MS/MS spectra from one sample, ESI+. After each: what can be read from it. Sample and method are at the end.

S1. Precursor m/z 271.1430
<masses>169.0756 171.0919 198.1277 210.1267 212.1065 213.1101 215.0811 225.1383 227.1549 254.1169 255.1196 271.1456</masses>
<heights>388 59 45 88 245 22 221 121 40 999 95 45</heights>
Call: Ion C16H19N2O2+, likely [M+H]+ of C16H18N2O2; structure open. Estimated probability 0.88. It comes off at 7.8 min.
Assigned peaks: 271.1456 precursor; 254.1169 C16H16NO2+ loss of NH3; 225.1383 C15H17N2+ loss of CH2O2; 215.0811 C12H11N2O2+ loss of C4H8; 212.1065 C14H14NO+ loss of C2H5NO; 210.1267 C15H16N+ loss of CH3NO2; 198.1277 C14H16N+ loss of C2H3NO2; 171.0919 C11H11N2+ loss of C5H8O2; 169.0756 C11H9N2+ loss of C5H10O2
Structure candidates for C16H18N2O2 [M+H]+, most likely first: clavicipitic acid, CC(C)=CC1NC(C(=O)O)Cc2c[nH]c3cccc1c23 (0.24); CC1=CCc2cccc3[nH]cc(c23)CC(C(=O)O)NC1 (0.05); CC(C)=CCc1cccc2c(CC(=N)C(=O)O)c[nH]c12 (in silico) (0.05); C=C(C)C=Cc1cccc2[nH]cc(CC(N)C(=O)O)c12 (0.04); other (0.62)

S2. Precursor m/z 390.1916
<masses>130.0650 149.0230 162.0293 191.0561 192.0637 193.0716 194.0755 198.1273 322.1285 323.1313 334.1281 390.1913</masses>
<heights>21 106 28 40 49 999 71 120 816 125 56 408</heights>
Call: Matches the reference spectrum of Roquefortine C. Formula C22H23N5O2, ion [M+H]+, structure C=CC(C)(C)C12CC3C(O)=NC(=Cc4cnc[nH]4)C(=O)N3C1Nc1ccccc12. Isomers are not excluded. Belongs to Organoheterocyclic compounds / Indoles and derivatives. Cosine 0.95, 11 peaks. It comes off at 7.8 min.
Assigned peaks: 390.1913 precursor; 334.1281 C18H16N5O2+ loss of C4H8; 322.1285 C17H16N5O2+ (piece *C12CC3C(O)=NC(=Cc4cnc[nH]4)C(=O)N3C1Nc1ccccc12); 198.1273 C14H16N+ loss of C8H8N4O2; 193.0716 C8H9N4O2+ loss of C14H15N; 191.0561 C8H7N4O2+ loss of C14H17N; 162.0293 C7H4N3O2+; 130.0650 C9H8N+

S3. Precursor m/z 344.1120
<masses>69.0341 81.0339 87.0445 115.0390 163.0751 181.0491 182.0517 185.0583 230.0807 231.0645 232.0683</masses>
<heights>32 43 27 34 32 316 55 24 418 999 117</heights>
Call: Ion C18H18NO6+, likely [M+H]+ of C18H17NO6; structure open. Estimated probability 0.92. It comes off at 7.9 min.
Assigned peaks: 231.0645 C13H11O4+ loss of C5H7NO2; 230.0807 C13H12NO3+ loss of C5H6O3; 181.0491 C9H9O4+ loss of C9H9NO2; 81.0339 C5H5O+
Structure candidates for C18H17NO6 [M+H]+, most likely first: Pestalamide A, CC(CC(=O)NC(=O)c1coc(Cc2ccccc2)cc1=O)C(=O)O (0.52); CC(CC(=O)O)C(=O)NC(=O)c1coc(Cc2ccccc2)cc1=O (in silico) (0.03); other (0.45)

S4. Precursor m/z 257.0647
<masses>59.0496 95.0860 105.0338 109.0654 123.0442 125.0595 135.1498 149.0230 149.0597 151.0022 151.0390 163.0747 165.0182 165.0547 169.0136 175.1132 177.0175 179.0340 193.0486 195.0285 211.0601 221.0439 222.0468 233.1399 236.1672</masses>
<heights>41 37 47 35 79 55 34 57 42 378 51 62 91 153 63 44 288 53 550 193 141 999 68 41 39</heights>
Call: Ion C11H13O7+, likely [M+H]+ of C11H12O7; structure open. Estimated probability 0.84. It comes off at 7.9 min.
Assigned peaks: 221.0439 C11H9O5+ loss of 2 H2O; 211.0601 C10H11O5+ loss of CH2O2; 195.0285 C9H7O5+ loss of C2H6O2; 193.0486 C10H9O4+ loss of CH2O2 + H2O; 179.0340 C9H7O4+ loss of C2H6O3; 177.0175 C9H5O4+ loss of C2H8O3; 169.0136 C7H5O5+ loss of C4H8O2; 165.0547 C9H9O3+ loss of C2H4O4; 165.0182 C8H5O4+ loss of C3H8O3; 151.0390 C8H7O3+ loss of C3H6O4; 149.0597 C9H9O2+ loss of C2H4O5; 149.0230 C8H5O3+ loss of C3H8O4; 125.0595 C7H9O2+ loss of C4H4O5; 123.0442 C7H7O2+ loss of C4H6O5; 105.0338 C7H5O+ loss of C4H8O6; 59.0496 C3H7O+ loss of C8H6O6

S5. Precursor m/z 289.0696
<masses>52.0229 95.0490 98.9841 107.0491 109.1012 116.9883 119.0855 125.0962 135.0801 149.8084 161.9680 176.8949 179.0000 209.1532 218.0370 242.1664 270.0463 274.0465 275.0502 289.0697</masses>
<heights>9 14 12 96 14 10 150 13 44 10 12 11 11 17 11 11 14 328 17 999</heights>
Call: Ion C15H13O6+, likely [M+H]+ of C15H12O6; structure open. Class: Benzopyrans. Estimated probability 0.97. It comes off at 7.9 min.
Assigned peaks: 289.0697 precursor; 274.0465 C14H10O6+•; 107.0491 C7H7O+ loss of C8H6O5; 95.0490 C6H7O+ loss of C9H6O5

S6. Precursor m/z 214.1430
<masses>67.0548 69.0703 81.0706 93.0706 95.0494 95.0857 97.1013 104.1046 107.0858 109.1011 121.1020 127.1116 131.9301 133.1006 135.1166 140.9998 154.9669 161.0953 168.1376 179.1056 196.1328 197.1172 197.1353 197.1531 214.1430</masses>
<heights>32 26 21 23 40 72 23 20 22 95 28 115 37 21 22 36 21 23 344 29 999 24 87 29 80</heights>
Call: Composition C11H20NO3+; not identified further. Estimated probability 1.00. It comes off at 7.9 min.
Assigned peaks: 214.1430 precursor; 196.1328 C11H18NO2+ loss of H2O; 168.1376 C10H18NO+ loss of CH2O2; 127.1116 C8H15O+ loss of C3H5NO2; 109.1011 C8H13+ loss of C3H7NO3; 95.0857 C7H11+ loss of C4H9NO3

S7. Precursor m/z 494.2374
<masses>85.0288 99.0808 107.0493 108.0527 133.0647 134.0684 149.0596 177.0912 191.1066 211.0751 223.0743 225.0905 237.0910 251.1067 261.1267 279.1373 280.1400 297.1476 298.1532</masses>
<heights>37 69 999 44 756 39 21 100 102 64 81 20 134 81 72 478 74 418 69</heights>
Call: Ion C25H36NO9+, likely [M+NH4]+ of C25H32O9; structure open. Estimated probability 0.99. It comes off at 7.9 min.
Assigned peaks: 297.1476 C19H21O3+ loss of C6H15NO6; 261.1267 C19H17O+; 251.1067 C17H15O2+; 237.0910 C16H13O2+; 223.0743 C15H11O2+; 211.0751 C14H11O2+; 191.1066 C12H15O2+; 177.0912 C11H13O2+; 133.0647 C9H9O+; 107.0493 C7H7O+; 99.0808 C6H11O+
Structure candidates for C25H32O9 [M+NH4]+, most likely first: O=C(CCc1ccc(O)cc1)CC(CCc1ccc(O)cc1)OC1OC(CO)C(O)C(O)C1O (0.30); other (0.70)

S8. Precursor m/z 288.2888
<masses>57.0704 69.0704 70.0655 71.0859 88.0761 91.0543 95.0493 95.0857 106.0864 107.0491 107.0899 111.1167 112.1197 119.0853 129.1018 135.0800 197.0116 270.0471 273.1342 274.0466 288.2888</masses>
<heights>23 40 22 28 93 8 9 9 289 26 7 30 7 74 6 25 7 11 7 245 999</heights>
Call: Composition C17H38NO2+; not identified further. Estimated probability 0.95. It comes off at 8.0 min.
Assigned peaks: 288.2888 precursor; 111.1167 C8H15+ loss of C9H23NO2; 106.0864 C4H12NO2+ loss of C13H26; 88.0761 C4H10NO+; 71.0859 C5H11+; 70.0655 C4H8N+; 69.0704 C5H9+; 57.0704 C4H9+

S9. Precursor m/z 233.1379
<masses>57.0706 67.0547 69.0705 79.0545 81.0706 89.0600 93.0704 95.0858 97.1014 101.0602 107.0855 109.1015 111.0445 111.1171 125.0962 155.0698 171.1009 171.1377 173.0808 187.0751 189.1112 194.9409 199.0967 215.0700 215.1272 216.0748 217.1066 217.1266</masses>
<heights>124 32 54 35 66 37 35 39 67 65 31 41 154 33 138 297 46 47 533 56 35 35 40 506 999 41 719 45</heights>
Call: Ion C11H21O5+, likely [M+H]+ of C11H20O5; structure open. Estimated probability 0.80. It comes off at 8.1 min.
Assigned peaks: 217.1066 C10H17O5+ loss of CH4; 215.1272 C11H19O4+ loss of H2O; 199.0967 C10H15O4+ loss of CH6O; 173.0808 C8H13O4+ loss of C3H8O; 171.1377 C10H19O2+ loss of CH2O3; 171.1009 C9H15O3+ loss of C2H6O2; 155.0698 C8H11O3+ loss of C3H10O2; 125.0962 C8H13O+ loss of C3H8O4; 111.0445 C6H7O2+ loss of C5H14O3; 109.1015 C8H13+ loss of C3H8O5; 101.0602 C5H9O2+ loss of C6H12O3; 97.1014 C7H13+ loss of C4H8O5; 81.0706 C6H9+ loss of C5H12O5; 69.0705 C5H9+ loss of C6H12O5; 57.0706 C4H9+ loss of C7H12O5

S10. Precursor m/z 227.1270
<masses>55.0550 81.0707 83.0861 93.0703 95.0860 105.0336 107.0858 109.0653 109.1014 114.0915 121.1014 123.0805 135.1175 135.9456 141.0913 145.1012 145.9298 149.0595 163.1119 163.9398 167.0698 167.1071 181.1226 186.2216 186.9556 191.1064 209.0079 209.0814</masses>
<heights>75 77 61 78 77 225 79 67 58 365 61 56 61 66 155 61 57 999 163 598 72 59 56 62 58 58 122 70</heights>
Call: Composition C12H19O4+; not identified further. Estimated probability 0.97. It comes off at 8.1 min.
Assigned peaks: 191.1064 C12H15O2+ loss of 2 H2O; 181.1226 C11H17O2+ loss of CH2O2; 167.1071 C10H15O2+ loss of C2H4O2; 167.0698 C9H11O3+ loss of C3H8O; 163.1119 C11H15O+ loss of CH2O2 + H2O; 149.0595 C9H9O2+ loss of C3H10O2; 145.1012 C11H13+ loss of CH6O4; 141.0913 C8H13O2+ loss of C4H6O2; 135.1175 C10H15+ loss of C2H4O4; 123.0805 C8H11O+ loss of C4H8O3; 121.1014 C9H13+ loss of C3H6O4; 109.1014 C8H13+ loss of C4H6O4; 109.0653 C7H9O+ loss of C5H10O3; 107.0858 C8H11+ loss of C4H8O4; 105.0336 C7H5O+ loss of C5H14O3; 95.0860 C7H11+ loss of C5H8O4; 93.0703 C7H9+ loss of C5H10O4; 83.0861 C6H11+ loss of C6H8O4; 81.0707 C6H9+ loss of C6H10O4; 55.0550 C4H7+ loss of C8H12O4

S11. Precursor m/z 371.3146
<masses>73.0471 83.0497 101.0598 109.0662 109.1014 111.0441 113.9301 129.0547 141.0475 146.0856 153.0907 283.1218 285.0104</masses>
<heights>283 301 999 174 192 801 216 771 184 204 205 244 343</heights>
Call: Composition C22H43O4+; not identified further. Estimated probability 0.99. It comes off at 8.2 min.
Assigned peaks: 153.0907 C9H13O2+; 129.0547 C6H9O3+; 111.0441 C6H7O2+; 109.1014 C8H13+; 101.0598 C5H9O2+; 83.0497 C5H7O+

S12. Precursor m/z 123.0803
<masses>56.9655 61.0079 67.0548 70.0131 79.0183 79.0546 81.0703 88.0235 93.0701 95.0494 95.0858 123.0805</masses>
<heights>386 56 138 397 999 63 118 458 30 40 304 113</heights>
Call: Ion C8H11O+, likely [M+H]+ of C8H10O; structure open. Estimated probability 0.97. It comes off at 8.2 min.
Assigned peaks: 123.0805 precursor; 95.0858 C7H11+ loss of CO; 95.0494 C6H7O+ loss of C2H4; 81.0703 C6H9+ loss of C2H2O; 79.0546 C6H7+ loss of C2H4O; 79.0183 C5H3O+ loss of C3H8; 67.0548 C5H7+ loss of C3H4O

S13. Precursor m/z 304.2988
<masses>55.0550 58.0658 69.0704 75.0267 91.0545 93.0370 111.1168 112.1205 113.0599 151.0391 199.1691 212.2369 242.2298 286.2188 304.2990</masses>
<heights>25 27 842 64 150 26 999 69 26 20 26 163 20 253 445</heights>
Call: [M]+ of C21H38N: Benzododecinium, CCCCCCCCCCCC[N+](C)(C)Cc1ccccc1, or an isomer much like it. Class: Benzene and substituted derivatives. Estimated probability 0.93. It comes off at 8.3 min.
Assigned peaks: 304.2990 precursor; 212.2369 C14H30N+ loss of C7H8; 111.1168 C8H15+ loss of C13H23N; 91.0545 C7H7+; 69.0704 C5H9+
Structure candidates for C21H38N [M]+, most likely first: Benzododecinium, CCCCCCCCCCCC[N+](C)(C)Cc1ccccc1 (0.93); other (0.07)

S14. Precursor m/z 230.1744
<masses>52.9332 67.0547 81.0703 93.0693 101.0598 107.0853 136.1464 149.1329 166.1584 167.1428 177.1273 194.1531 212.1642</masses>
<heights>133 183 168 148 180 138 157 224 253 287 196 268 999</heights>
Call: Ion C12H24NO3+, likely [M+H]+ of C12H23NO3; structure open. Class: Fatty Acyls. Estimated probability 0.93. It comes off at 8.3 min.
Assigned peaks: 212.1642 C12H22NO2+ loss of H2O; 194.1531 C12H20NO+ loss of 2 H2O; 177.1273 C12H17O+ loss of 2 H2O + NH3; 167.1428 C11H19O+ loss of CH5NO2; 166.1584 C11H20N+ loss of CH2O2 + H2O; 149.1329 C11H17+ loss of CH7NO3; 107.0853 C8H11+ loss of C4H13NO3; 101.0598 C5H9O2+ loss of C7H15NO; 93.0693 C7H9+ loss of C5H15NO3; 81.0703 C6H9+ loss of C6H15NO3; 67.0547 C5H7+ loss of C7H17NO3
Structure candidates for C12H23NO3 [M+H]+, most likely first: 12-amino-12-oxododecanoic acid, NC(=O)CCCCCCCCCCC(=O)O (in silico) (0.21); other (0.79)

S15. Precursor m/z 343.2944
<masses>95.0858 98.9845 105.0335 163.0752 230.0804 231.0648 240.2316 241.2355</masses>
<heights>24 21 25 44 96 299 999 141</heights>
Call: Composition C19H39N2O3+; not identified further. Class: Carboxylic acids and derivatives. Estimated probability 0.99. It comes off at 8.4 min.
Assigned peaks: 240.2316 C15H30NO+ loss of C4H9NO2; 163.0752 C10H11O2+ loss of C9H28N2O

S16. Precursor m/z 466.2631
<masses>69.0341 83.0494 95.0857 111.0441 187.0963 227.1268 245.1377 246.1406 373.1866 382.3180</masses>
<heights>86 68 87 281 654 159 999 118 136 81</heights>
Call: Ion C21H40NO10+, likely [M+NH4]+ of C21H36O10; structure open. Estimated probability 0.94. It comes off at 8.4 min.
Assigned peaks: 373.1866 C18H29O8+ loss of C3H11NO2; 245.1377 C12H21O5+; 227.1268 C12H19O4+; 187.0963 C9H15O4+; 111.0441 C6H7O2+; 95.0857 C7H11+; 83.0494 C5H7O+; 69.0341 C4H5O+
Structure candidates for C21H36O10 [M+NH4]+, most likely first: CC(O)COC(=O)CCCCC(=O)OCC(C)OC(=O)CCCCC(=O)OCC(C)O (in silico) (0.06); CC(COC(=O)CCCCC(=O)O)OCC(C)OCC(C)OC(=O)CCCCC(=O)O (0.04); other (0.90)

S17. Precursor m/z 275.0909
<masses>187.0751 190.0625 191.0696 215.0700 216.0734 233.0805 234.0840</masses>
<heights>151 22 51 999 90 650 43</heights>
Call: Composition C15H15O5+; not identified further. Estimated probability 1.00. It comes off at 8.5 min.
Assigned peaks: 233.0805 C13H13O4+ loss of C2H2O; 215.0700 C13H11O3+ loss of C2H4O2; 191.0696 C11H11O3+ loss of C4H4O2; 187.0751 C12H11O2+ loss of C3H4O3

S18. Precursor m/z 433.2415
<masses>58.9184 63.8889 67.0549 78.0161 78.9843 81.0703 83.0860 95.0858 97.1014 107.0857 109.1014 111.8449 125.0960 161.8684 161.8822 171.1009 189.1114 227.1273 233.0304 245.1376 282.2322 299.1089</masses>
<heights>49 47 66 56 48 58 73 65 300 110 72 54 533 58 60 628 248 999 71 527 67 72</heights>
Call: Best ion formula, uncertain: C21H37O9+. It comes off at 8.6 min.
Assigned peaks: 245.1376 C12H21O5+ loss of C9H16O4; 227.1273 C12H19O4+; 189.1114 C9H17O4+; 171.1009 C9H15O3+; 125.0960 C8H13O+; 109.1014 C8H13+; 107.0857 C8H11+; 97.1014 C7H13+; 95.0858 C7H11+; 83.0860 C6H11+; 81.0703 C6H9+; 67.0549 C5H7+

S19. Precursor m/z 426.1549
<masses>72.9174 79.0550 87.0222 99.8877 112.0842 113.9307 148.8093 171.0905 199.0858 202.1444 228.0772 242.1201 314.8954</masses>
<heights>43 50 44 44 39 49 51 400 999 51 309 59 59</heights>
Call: Composition C24H20N5O3+; not identified further. This ion alone may not settle the call. Estimated probability 0.98. It comes off at 8.6 min.
Assigned peaks: 228.0772 C12H10N3O2+ loss of C12H10N2O; 199.0858 C12H11N2O+; 79.0550 C6H7+

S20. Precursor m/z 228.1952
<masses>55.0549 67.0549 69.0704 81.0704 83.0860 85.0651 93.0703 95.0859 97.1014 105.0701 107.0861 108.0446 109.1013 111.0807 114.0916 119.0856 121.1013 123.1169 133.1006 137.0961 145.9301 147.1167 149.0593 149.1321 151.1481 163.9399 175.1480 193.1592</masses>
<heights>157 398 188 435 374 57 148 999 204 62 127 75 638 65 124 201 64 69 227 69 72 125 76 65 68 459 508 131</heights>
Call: Composition C13H26NO2+; not identified further. Class: Fatty Acyls. Estimated probability 1.00. It comes off at 8.6 min.
Assigned peaks: 193.1592 C13H21O+ loss of H2O + NH3; 175.1480 C13H19+ loss of 2 H2O + NH3; 151.1481 C11H19+ loss of C2H7NO2; 149.1321 C11H17+ loss of C2H9NO2; 147.1167 C11H15+ loss of C2H11NO2; 133.1006 C10H13+ loss of C3H13NO2; 123.1169 C9H15+ loss of C4H11NO2; 121.1013 C9H13+ loss of C4H13NO2; 119.0856 C9H11+ loss of C4H15NO2; 114.0916 C6H12NO+ loss of C7H14O; 111.0807 C7H11O+ loss of C6H15NO; 109.1013 C8H13+ loss of C5H13NO2; 107.0861 C8H11+ loss of C5H15NO2; 105.0701 C8H9+ loss of C5H17NO2; 97.1014 C7H13+ loss of C6H13NO2; 95.0859 C7H11+ loss of C6H15NO2; 93.0703 C7H9+ loss of C6H17NO2; 85.0651 C5H9O+ loss of C8H17NO; 83.0860 C6H11+ loss of C7H15NO2; 81.0704 C6H9+ loss of C7H17NO2; 69.0704 C5H9+ loss of C8H17NO2; 67.0549 C5H7+ loss of C8H19NO2; 55.0549 C4H7+ loss of C9H19NO2

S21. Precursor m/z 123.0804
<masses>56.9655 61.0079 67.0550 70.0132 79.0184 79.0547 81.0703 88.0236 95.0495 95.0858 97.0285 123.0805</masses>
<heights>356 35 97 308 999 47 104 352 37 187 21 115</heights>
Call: Ion C8H11O+, likely [M+H]+ of C8H10O; structure open. Estimated probability 0.98. It comes off at 8.6 min.
Assigned peaks: 123.0805 precursor; 95.0858 C7H11+ loss of CO; 81.0703 C6H9+ loss of C2H2O; 79.0547 C6H7+ loss of C2H4O; 79.0184 C5H3O+ loss of C3H8; 67.0550 C5H7+ loss of C3H4O

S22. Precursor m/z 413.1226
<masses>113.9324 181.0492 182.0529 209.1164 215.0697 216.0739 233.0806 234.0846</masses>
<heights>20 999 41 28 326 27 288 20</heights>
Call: Ion C22H21O8+, likely [M+H]+ of C22H20O8; structure open. Estimated probability 0.99. It comes off at 8.7 min.
Assigned peaks: 233.0806 C13H13O4+ loss of C9H8O4; 215.0697 C13H11O3+ loss of C9H10O5; 181.0492 C9H9O4+
Structure candidates for C22H20O8 [M+H]+, most likely first: 4'-hydroxy-3'-methoxy-(S)-mitorubrin, CC=CC1=CC2=CC(=O)C(C)(OC(=O)c3c(C)cc(O)c(O)c3OC)C(=O)C2=CO1 (0.30); 6'-hydroxy-3'-methoxy-mitorubrin, CC=CC1=CC2=CC(=O)C(C)(OC(=O)c3c(OC)cc(O)c(O)c3C)C(=O)C2=CO1 (0.05); other (0.65)

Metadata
Listed for the study as a whole: Bacteria, Fungi
MS platform: Q Exactive Plus
Sample: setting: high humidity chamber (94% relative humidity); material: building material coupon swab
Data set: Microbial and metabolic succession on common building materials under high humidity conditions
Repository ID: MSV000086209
